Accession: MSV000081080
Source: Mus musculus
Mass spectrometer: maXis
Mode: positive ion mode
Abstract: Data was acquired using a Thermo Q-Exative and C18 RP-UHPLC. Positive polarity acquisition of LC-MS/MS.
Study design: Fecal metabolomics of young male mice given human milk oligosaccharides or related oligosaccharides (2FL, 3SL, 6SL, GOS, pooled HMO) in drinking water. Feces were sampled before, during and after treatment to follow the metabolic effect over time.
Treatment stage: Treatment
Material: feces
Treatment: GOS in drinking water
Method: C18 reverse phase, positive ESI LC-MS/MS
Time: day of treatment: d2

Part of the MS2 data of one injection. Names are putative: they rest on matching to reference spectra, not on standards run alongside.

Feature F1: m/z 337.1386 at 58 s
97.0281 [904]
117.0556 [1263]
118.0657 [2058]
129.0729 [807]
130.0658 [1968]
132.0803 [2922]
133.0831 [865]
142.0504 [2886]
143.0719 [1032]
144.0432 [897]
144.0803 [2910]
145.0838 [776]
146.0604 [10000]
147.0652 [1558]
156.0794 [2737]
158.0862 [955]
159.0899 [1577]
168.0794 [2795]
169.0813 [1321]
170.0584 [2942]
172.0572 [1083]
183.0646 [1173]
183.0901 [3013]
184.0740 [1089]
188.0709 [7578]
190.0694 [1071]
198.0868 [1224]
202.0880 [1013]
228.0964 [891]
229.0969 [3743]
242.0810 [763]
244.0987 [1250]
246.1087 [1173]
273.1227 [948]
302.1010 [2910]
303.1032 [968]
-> Likely formula C16H20N2O6 ([M+H]+, ion C16H21N2O6+). Confidence 0.81.
Candidates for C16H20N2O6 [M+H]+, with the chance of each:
  NC(Cc1cn(C2OCC(O)C(O)C2O)c2ccccc12)C(=O)O 23%
  NC(Cc1c(C2OCC(O)C(O)C2O)[nH]c2ccccc12)C(=O)O 4%
  none of these 73%
Annotated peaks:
  97.0281 = C5H5O2+
  118.0657 = C8H8N+
  130.0658 = C9H8N+
  132.0803 = C9H10N+
  142.0504 = C6H8NO3+ (C10H13NO3 lost)
  143.0719 = C10H9N+•
  144.0803 = C10H10N+ (C6H11NO6 lost)
  146.0604 = C9H8NO+ (C7H13NO5 lost)
  183.0646 = C9H11O4+ (C7H10N2O2 lost)
  184.0740 = C9H12O4+•
  188.0709 = C11H10NO2+ (C5H11NO4 lost)
  229.0969 = C13H13N2O2+ (C3H8O4 lost)
  242.0810 = C14H12NO3+ (C2H9NO3 lost)
  273.1227 = C15H17N2O3+ (CH2O2 + H2O lost)
  302.1010 = C16H16NO5+ (H2O + NH3 lost)

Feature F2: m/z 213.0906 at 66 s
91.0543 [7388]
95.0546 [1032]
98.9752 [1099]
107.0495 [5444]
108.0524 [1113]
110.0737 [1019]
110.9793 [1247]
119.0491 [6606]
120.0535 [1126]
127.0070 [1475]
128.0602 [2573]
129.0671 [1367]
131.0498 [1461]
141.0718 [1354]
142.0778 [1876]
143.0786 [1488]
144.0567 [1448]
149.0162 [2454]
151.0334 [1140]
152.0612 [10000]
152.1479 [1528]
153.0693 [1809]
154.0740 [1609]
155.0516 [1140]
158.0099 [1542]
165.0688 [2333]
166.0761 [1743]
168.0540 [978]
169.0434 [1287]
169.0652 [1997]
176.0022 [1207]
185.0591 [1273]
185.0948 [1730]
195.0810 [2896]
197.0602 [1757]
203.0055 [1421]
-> The ion is C14H13O2+. Confidence 0.98.
Annotated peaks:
  91.0543 = C7H7+ (C7H6O2 lost)
  107.0495 = C7H7O+ (C7H6O lost)
  119.0491 = C8H7O+ (C6H6O lost)
  131.0498 = C9H7O+ (C5H6O lost)
  142.0778 = C11H10+•
  144.0567 = C10H8O+•
  152.0612 = C12H8+•
  153.0693 = C12H9+ (C2H4O2 lost)
  165.0688 = C13H9+ (CH4O2 lost)
  169.0652 = C12H9O+ (C2H4O lost)
  185.0591 = C12H9O2+ (C2H4 lost)
  185.0948 = C13H13O+ (CO lost)
  195.0810 = C14H11O+ (H2O lost)
  197.0602 = C13H9O2+ (CH4 lost)

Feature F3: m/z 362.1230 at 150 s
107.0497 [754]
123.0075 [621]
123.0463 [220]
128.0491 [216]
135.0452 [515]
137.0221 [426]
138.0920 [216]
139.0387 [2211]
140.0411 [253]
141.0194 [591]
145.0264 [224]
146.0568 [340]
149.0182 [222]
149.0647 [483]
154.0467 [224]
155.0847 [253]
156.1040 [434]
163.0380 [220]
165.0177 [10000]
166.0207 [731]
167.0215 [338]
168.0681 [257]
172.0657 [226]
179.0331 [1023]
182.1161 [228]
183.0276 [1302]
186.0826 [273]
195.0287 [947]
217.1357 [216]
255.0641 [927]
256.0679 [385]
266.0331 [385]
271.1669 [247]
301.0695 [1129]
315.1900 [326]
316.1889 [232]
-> The ion is C18H20NO7+. Confidence 0.94.
Annotated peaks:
  107.0497 = C7H7O+
  139.0387 = C7H7O3+
  165.0177 = C8H5O4+ (C10H15NO3 lost)
  179.0331 = C9H7O4+ (C9H13NO3 lost)
  183.0276 = C8H7O5+ (C10H13NO2 lost)
  195.0287 = C9H7O5+ (C9H13NO2 lost)
  255.0641 = C15H11O4+ (C3H9NO3 lost)
  301.0695 = C16H13O6+ (C2H7NO lost)

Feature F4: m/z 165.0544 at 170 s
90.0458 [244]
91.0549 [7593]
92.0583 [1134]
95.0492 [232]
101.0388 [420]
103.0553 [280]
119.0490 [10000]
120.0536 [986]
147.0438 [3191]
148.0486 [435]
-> The ion is C9H9O3+. Likely class: Cinnamic acids and derivatives. Confidence 1.00.
Annotated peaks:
  91.0549 = C7H7+ (C2H2O3 lost)
  101.0388 = C8H5+ (CH2O2 + H2O lost)
  119.0490 = C8H7O+ (CH2O2 lost)
  147.0438 = C9H7O2+ (H2O lost)

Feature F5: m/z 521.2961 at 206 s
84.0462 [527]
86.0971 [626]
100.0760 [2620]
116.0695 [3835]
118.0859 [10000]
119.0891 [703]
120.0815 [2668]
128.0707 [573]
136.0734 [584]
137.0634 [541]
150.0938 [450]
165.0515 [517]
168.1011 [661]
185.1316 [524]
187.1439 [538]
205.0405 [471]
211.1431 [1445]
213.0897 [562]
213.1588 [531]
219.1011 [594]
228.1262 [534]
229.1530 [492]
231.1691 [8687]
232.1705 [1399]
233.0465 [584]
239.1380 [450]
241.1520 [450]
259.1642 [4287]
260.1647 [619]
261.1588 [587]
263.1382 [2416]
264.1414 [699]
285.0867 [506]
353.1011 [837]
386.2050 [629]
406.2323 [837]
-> Likely formula C26H40N4O7 ([M+H]+, ion C26H41N4O7+). Likely class: Carboxylic acids and derivatives. Confidence 0.94.
Annotated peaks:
  86.0971 = C5H12N+
  100.0760 = C5H10NO+
  118.0859 = C5H12NO2+
  120.0815 = C8H10N+
  128.0707 = C6H10NO2+
  168.1011 = C9H14NO2+
  185.1316 = C14H17+
  187.1439 = C9H19N2O2+
  211.1431 = C11H19N2O2+
  213.1588 = C11H21N2O2+
  219.1011 = C13H15O3+
  231.1691 = C11H23N2O3+
  239.1380 = C12H19N2O3+
  259.1642 = C12H23N2O4+
  261.1588 = C15H21N2O2+
  263.1382 = C14H19N2O3+
  285.0867 = C15H13N2O4+
  406.2323 = C21H32N3O5+ (C5H9NO2 lost)

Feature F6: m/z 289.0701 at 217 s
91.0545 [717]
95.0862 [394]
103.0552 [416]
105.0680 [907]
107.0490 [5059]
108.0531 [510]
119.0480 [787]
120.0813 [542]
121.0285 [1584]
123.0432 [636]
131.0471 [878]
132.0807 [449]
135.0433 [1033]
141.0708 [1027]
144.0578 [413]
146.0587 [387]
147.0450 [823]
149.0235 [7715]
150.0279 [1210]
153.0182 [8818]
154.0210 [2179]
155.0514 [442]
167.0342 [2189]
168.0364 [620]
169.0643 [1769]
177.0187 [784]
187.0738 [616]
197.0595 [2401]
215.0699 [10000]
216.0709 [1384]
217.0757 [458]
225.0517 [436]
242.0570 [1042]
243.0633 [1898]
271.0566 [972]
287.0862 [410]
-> Neutral formula C15H12O6 ([M+H]+); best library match Dihydrokaempferol, SMILES O=C1c2c(O)cc(O)cc2OC(c2ccc(O)cc2)C1O. Class: Phenylpropanoids and polyketides / Flavonoids.
Annotated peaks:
  107.0490 = C7H7O+ (C8H6O5 lost)
  121.0285 = C7H5O2+ (C8H8O4 lost)
  123.0432 = C7H7O2+ (C8H6O4 lost)
  135.0433 = C8H7O2+ (C7H6O4 lost)
  149.0235 = C8H5O3+ (C7H8O3 lost)
  153.0182 = C7H5O4+ (C8H8O2 lost)
  167.0342 = C8H7O4+ (C7H6O2 lost)
  169.0643 = C12H9O+ (C3H4O5 lost)
  197.0595 = C13H9O2+ (C2H4O4 lost)
  215.0699 = C13H11O3+ (C2H2O3 lost)
  242.0570 = C14H10O4+•

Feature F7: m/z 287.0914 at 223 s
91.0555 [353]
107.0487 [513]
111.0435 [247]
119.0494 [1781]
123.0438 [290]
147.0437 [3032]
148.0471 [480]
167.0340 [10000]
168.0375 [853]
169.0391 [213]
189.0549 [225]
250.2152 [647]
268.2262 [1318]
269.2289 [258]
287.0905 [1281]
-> Neutral formula C16H14O5 ([M+H]+); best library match Sakuranetin, SMILES COc1cc(O)c2c(c1)OC(c1ccc(O)cc1)CC2=O. (Phenylpropanoids and polyketides > Flavonoids).
Annotated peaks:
  107.0487 = C7H7O+ (C9H8O4 lost)
  111.0435 = C6H7O2+ (C10H8O3 lost)
  119.0494 = C8H7O+ (C8H8O4 lost)
  123.0438 = C7H7O2+ (C9H8O3 lost)
  147.0437 = C9H7O2+ (C7H8O3 lost)
  167.0340 = C8H7O4+ (C8H8O lost)
  189.0549 = C11H9O3+ (C5H6O2 lost)
  287.0905 = C16H15O5+ precursor

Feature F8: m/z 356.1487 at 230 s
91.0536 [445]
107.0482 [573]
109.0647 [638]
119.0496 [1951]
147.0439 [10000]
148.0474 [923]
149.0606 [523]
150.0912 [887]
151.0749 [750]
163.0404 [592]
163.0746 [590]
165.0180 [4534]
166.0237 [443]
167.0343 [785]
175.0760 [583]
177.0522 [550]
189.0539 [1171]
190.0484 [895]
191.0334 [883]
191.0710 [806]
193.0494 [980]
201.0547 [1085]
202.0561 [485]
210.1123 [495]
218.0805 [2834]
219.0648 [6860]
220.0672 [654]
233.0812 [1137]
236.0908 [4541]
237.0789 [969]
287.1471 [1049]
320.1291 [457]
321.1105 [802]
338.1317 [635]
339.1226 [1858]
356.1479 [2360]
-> The ion is C20H22NO5+. Confidence 1.00.
Annotated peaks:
  91.0536 = C7H7+
  107.0482 = C7H7O+
  109.0647 = C7H9O+
  119.0496 = C8H7O+
  147.0439 = C9H7O2+
  150.0912 = C9H12NO+
  151.0749 = C9H11O2+
  163.0746 = C10H11O2+ (C10H11NO3 lost)
  165.0180 = C8H5O4+ (C12H17NO lost)
  167.0343 = C8H7O4+ (C12H15NO lost)
  175.0760 = C11H11O2+ (C9H11NO3 lost)
  189.0539 = C11H9O3+ (C9H13NO2 lost)
  191.0334 = C10H7O4+ (C10H15NO lost)
  191.0710 = C11H11O3+ (C9H11NO2 lost)
  193.0494 = C10H9O4+ (C10H13NO lost)
  201.0547 = C12H9O3+ (C8H13NO2 lost)
  210.1123 = C11H16NO3+ (C9H6O2 lost)
  218.0805 = C12H12NO3+ (C8H10O2 lost)
  219.0648 = C12H11O4+ (C8H11NO lost)
  233.0812 = C13H13O4+ (C7H9NO lost)
  236.0908 = C12H14NO4+ (C8H8O lost)
  320.1291 = C20H18NO3+ (2 H2O lost)
  321.1105 = C20H17O4+ (H2O + NH3 lost)
  339.1226 = C20H19O5+ (NH3 lost)
  356.1479 = C20H22NO5+ precursor

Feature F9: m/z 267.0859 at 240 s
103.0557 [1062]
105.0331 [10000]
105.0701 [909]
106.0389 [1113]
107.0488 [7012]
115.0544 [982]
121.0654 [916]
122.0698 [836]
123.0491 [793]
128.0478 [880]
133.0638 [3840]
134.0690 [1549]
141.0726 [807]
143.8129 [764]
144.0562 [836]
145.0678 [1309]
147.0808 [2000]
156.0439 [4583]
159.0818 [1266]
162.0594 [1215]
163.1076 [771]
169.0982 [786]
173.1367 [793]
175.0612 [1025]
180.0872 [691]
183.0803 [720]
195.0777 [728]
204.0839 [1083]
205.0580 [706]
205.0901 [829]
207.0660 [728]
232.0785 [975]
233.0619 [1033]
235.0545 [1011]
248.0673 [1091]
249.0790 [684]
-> The ion is C13H15O6+. Confidence 0.96.
Annotated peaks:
  105.0331 = C7H5O+ (C6H10O5 lost)
  105.0701 = C8H9+ (C5H6O6 lost)
  107.0488 = C7H7O+ (C6H8O5 lost)
  115.0544 = C9H7+ (C4H8O6 lost)
  121.0654 = C8H9O+ (C5H6O5 lost)
  133.0638 = C9H9O+ (C4H6O5 lost)
  147.0808 = C10H11O+ (C3H4O5 lost)
  207.0660 = C11H11O4+ (C2H4O2 lost)
  248.0673 = C13H12O5+•

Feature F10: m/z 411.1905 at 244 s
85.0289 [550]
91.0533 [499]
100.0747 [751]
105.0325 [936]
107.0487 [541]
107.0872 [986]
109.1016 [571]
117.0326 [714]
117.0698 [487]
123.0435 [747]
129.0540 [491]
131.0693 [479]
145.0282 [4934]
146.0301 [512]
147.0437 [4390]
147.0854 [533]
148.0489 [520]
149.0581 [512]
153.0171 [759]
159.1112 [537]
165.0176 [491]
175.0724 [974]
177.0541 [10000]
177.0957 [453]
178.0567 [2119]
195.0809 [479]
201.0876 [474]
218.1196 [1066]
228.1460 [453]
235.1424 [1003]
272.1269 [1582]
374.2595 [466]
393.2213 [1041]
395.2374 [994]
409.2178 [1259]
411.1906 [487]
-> Likely formula C23H26N2O5 ([M+H]+, ion C23H27N2O5+). Likely class: Cinnamic acids and derivatives. Confidence 0.93.
Candidates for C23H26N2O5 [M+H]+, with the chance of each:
  COc1cc(C=CC(=O)NCCCCNC(=O)C=Cc2ccc(O)cc2)ccc1O 40%
  Coumaroyl feruloylputrescine, COc1cc(C=CC(=O)N(CCCCN)C(=O)C=Cc2ccc(O)cc2)ccc1O 6%
  none of these 54%
Annotated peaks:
  85.0289 = C4H5O2+
  91.0533 = C7H7+
  100.0747 = C5H10NO+
  105.0325 = C7H5O+
  107.0487 = C7H7O+
  109.1016 = C8H13+
  117.0326 = C8H5O+
  117.0698 = C9H9+
  123.0435 = C7H7O2+
  129.0540 = C6H9O3+
  131.0693 = C6H11O3+
  145.0282 = C9H5O2+
  147.0437 = C9H7O2+
  165.0176 = C8H5O4+
  177.0541 = C10H9O3+
  195.0809 = C14H11O+
  201.0876 = C8H13N2O4+
  272.1269 = C16H18NO3+ (C7H9NO2 lost)
  411.1906 = C23H27N2O5+ precursor

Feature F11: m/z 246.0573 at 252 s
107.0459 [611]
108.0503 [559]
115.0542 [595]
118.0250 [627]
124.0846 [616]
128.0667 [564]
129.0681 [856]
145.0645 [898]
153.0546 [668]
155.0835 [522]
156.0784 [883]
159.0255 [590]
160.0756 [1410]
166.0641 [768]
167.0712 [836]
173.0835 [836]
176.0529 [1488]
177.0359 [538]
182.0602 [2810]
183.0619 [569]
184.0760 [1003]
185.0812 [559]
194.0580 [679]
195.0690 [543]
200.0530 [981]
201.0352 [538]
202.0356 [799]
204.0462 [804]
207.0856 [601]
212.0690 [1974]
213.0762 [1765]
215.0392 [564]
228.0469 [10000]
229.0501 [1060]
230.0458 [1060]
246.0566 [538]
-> Likely formula C13H11NO2S ([M+H]+, ion C13H12NO2S+). Confidence 0.94.
Annotated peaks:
  115.0542 = C9H7+ (C4H5NO2S lost)
  145.0645 = C10H9O+ (C3H3NOS lost)
  159.0255 = C10H7S+ (C3H5NO2 lost)
  160.0756 = C10H10NO+ (C3H2OS lost)
  166.0641 = C12H8N+ (CH4O2S lost)
  176.0529 = C10H10NS+ (C3H2O2 lost)
  177.0359 = C10H9OS+ (C3H3NO lost)
  182.0602 = C12H8NO+ (CH4OS lost)
  184.0760 = C12H10NO+ (CH2OS lost)
  200.0530 = C12H10NS+ (CH2O2 lost)
  228.0469 = C13H10NOS+ (H2O lost)
  246.0566 = C13H12NO2S+ precursor

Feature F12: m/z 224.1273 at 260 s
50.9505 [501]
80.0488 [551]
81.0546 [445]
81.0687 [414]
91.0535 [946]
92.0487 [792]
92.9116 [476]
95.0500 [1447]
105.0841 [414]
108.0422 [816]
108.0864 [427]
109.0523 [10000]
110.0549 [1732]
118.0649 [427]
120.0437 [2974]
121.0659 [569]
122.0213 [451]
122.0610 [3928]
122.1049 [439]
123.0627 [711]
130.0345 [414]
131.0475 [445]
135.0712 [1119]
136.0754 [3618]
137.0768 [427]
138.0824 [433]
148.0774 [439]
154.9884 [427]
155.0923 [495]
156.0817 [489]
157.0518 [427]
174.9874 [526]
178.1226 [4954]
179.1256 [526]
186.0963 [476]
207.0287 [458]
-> The ion is C12H18NO3+. Confidence 0.96.
Annotated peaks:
  80.0488 = C5H6N+ (C7H12O3 lost)
  91.0535 = C7H7+ (C5H11NO3 lost)
  92.0487 = C6H6N+ (C6H12O3 lost)
  95.0500 = C6H7O+ (C6H11NO2 lost)
  109.0523 = C6H7NO+•
  118.0649 = C8H8N+ (C4H10O3 lost)
  120.0437 = C7H6NO+ (C5H12O2 lost)
  136.0754 = C8H10NO+ (C4H8O2 lost)
  178.1226 = C11H16NO+ (CH2O2 lost)

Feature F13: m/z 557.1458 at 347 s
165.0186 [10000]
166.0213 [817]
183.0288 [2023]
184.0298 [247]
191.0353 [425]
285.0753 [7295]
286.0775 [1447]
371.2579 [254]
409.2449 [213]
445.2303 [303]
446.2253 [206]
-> Likely formula C31H24O10 ([M+H]+, ion C31H25O10+). Confidence 0.92.
Candidates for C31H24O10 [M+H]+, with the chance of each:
  O=C1CC(c2ccc(O)cc2)Oc2cc(O)c(Cc3c(O)cc(O)c4c3OC(c3ccc(O)cc3)CC4=O)c(O)c21 (in silico) 10%
  O=C(C=Cc1ccc(O)cc1)c1c(O)cc(O)c(Cc2c(O)cc(O)c(C(=O)C=Cc3ccc(O)cc3)c2O)c1O (in silico) 9%
  none of these 81%
Annotated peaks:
  165.0186 = C8H5O4+
  183.0288 = C8H7O5+
  285.0753 = C16H13O5+

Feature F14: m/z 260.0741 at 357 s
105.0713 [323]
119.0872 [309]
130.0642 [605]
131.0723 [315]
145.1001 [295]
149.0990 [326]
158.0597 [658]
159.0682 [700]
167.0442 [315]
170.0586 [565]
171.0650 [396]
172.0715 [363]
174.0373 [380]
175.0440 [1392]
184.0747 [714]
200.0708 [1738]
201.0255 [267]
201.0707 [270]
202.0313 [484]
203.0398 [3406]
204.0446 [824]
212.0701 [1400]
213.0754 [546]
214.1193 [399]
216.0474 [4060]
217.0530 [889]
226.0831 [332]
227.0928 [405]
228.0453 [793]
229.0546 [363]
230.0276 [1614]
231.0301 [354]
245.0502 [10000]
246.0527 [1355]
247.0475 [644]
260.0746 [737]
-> Likely formula C14H13NO2S ([M+H]+, ion C14H14NO2S+). Confidence 0.86.
Annotated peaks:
  130.0642 = C9H8N+ (C5H6O2S lost)
  158.0597 = C10H8NO+ (C4H6OS lost)
  175.0440 = C10H9NS+•
  184.0747 = C12H10NO+ (C2H4OS lost)
  200.0708 = C12H10NO2+ (C2H4S lost)
  202.0313 = C11H8NOS+ (C3H6O lost)
  203.0398 = C11H9NOS+•
  212.0701 = C13H10NO2+ (CH4S lost)
  216.0474 = C12H10NOS+ (C2H4O lost)
  230.0276 = C12H8NO2S+ (C2H6 lost)
  245.0502 = C13H11NO2S+•
  260.0746 = C14H14NO2S+ precursor

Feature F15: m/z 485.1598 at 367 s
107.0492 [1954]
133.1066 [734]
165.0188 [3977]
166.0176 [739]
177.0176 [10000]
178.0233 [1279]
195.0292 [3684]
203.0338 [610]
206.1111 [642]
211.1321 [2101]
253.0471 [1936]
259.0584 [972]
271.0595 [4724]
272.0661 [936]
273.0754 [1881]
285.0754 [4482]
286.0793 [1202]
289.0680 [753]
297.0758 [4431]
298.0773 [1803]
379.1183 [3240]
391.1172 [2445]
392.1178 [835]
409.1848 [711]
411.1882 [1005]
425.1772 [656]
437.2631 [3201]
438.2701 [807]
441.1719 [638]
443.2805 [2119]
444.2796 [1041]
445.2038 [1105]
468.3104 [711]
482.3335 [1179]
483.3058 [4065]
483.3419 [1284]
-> Likely formula C29H24O7 ([M+H]+, ion C29H25O7+). Confidence 0.95.
Candidates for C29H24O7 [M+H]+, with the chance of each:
  O=C1CC(c2ccc(O)cc2)Oc2c(Cc3cccc(O)c3)c(O)c(Cc3ccccc3O)c(O)c21 (in silico) 7%
  O=C1c2c(O)c(Cc3ccc(O)cc3)c(O)c(Cc3ccc(O)cc3)c2OC(c2ccccc2)C1O 3%
  O=C1CC(c2ccc(O)cc2)Oc2c(Cc3ccccc3O)c(O)c(Cc3ccccc3O)c(O)c21 (in silico) 3%
  none of these 87%
Annotated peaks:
  107.0492 = C7H7O+
  165.0188 = C8H5O4+
  177.0176 = C9H5O4+
  195.0292 = C9H7O5+
  203.0338 = C11H7O4+
  259.0584 = C14H11O5+
  271.0595 = C15H11O5+
  273.0754 = C15H13O5+
  285.0754 = C16H13O5+
  297.0758 = C17H13O5+ (C12H12O2 lost)
  379.1183 = C22H19O6+ (C7H6O lost)
  391.1172 = C23H19O6+ (C6H6O lost)
  441.1719 = C28H25O5+ (CO2 lost)
